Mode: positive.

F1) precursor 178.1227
- Tall, above 30% of base peak: 119.0492 [C8H7O+]	178.1225 [precursor]
- Medium, 10-30%: 58.0656 [C3H8N+]	128.9509
- Short, below 10%: 68.8873	72.9372	78.0155	131.9745	146.9608
Result: C11H16NO+; most likely C11H15NO as [M+H]+. No structure assigned. Estimated probability 0.94. Eluted at 508 s.

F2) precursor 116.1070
- Tall, above 30% of base peak: 74.0967 [C4H12N+]	116.1070 [precursor]
- Short, below 10%: 70.0655	74.0604 [C3H8NO+]	74.9378	88.0757 [C4H10NO+]	92.9483
Result: The ion is C6H14NO+. Estimated probability 1.00. Eluted at 516 s.

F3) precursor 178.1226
- Tall, above 30% of base peak: 119.0492 [C8H7O+]	178.1225 [precursor]
- Medium, 10-30%: 58.0656 [C3H8N+]	91.0544 [C7H7+]
- Short, below 10%: 51.0485	56.9002	128.9510	175.1702
Result: The ion is C11H16NO+. Estimated probability 1.00. Eluted at 531 s.
Ranked candidates for C11H16NO [M]+: (3-formylphenyl)methyl-trimethylazanium, C[N+](C)(C)Cc1cccc(C=O)c1: 0.34; (2-formylphenyl)methyl-trimethylazanium, C[N+](C)(C)Cc1ccccc1C=O: 0.27; trimethyl(phenacyl)azanium, C[N+](C)(C)CC(=O)c1ccccc1: 0.16; (4-formylphenyl)methyl-trimethylazanium, C[N+](C)(C)Cc1ccc(C=O)cc1: 0.04; something else: 0.19

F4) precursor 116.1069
- Tall, above 30% of base peak: 74.0967 [C4H12N+]	116.1069 [precursor]
- Short, below 10%: 74.0603 [C3H8NO+]	88.0758	99.9584
Result: The ion is C6H14NO+. Class: Carboxylic acids and derivatives. Estimated probability 1.00. Eluted at 539 s.

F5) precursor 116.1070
- Tall, above 30% of base peak: 74.0967 [C4H12N+]	116.1070 [precursor]
- Short, below 10%: 63.0001	66.9794	74.0603 [C3H8NO+]	88.0755	108.8757
Result: The ion is C6H14NO+. Class: Carboxylic acids and derivatives. Estimated probability 1.00. Eluted at 563 s.

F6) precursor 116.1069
- Tall, above 30% of base peak: 74.0967 [C4H12N+]	116.1069 [precursor]
- Short, below 10%: 74.0605 [C3H8NO+]	97.0078
Result: The ion is C6H14NO+. Class: Carboxylic acids and derivatives. Estimated probability 1.00. Eluted at 586 s.

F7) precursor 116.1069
- Tall, above 30% of base peak: 74.0967 [C4H12N+]	116.1069 [precursor]
- Short, below 10%: 70.9850	74.0603 [C3H8NO+]	103.0467
Result: The ion is C6H14NO+. Class: Carboxylic acids and derivatives. Estimated probability 1.00. Eluted at 608 s.

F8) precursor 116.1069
- Tall, above 30% of base peak: 74.0967 [C4H12N+]	116.1069 [precursor]
- Short, below 10%: 53.9780	74.0606 [C3H8NO+]
Result: The ion is C6H14NO+. Class: Carboxylic acids and derivatives. Estimated probability 0.99. Eluted at 633 s.

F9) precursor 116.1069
- Tall, above 30% of base peak: 74.0967 [C4H12N+]	116.1070 [precursor]
- Short, below 10%: 74.0602 [C3H8NO+]	80.9709	91.8644
Result: The ion is C6H14NO+. Class: Carboxylic acids and derivatives. Estimated probability 1.00. Eluted at 655 s.

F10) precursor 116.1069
- Tall, above 30% of base peak: 74.0966 [C4H12N+]	116.1069 [precursor]
- Short, below 10%: 51.0288	74.0604 [C3H8NO+]	79.9140	88.0756
Result: The ion is C6H14NO+. Class: Carboxylic acids and derivatives. Estimated probability 1.00. Eluted at 680 s.

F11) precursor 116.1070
- Tall, above 30% of base peak: 74.0967 [C4H12N+]	116.1069 [precursor]
- Short, below 10%: 74.0601	88.0757	100.0754
Result: The ion is C6H14NO+. Class: Carboxylic acids and derivatives. Estimated probability 1.00. Eluted at 702 s.

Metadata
Acquired on: Q Exactive
Sample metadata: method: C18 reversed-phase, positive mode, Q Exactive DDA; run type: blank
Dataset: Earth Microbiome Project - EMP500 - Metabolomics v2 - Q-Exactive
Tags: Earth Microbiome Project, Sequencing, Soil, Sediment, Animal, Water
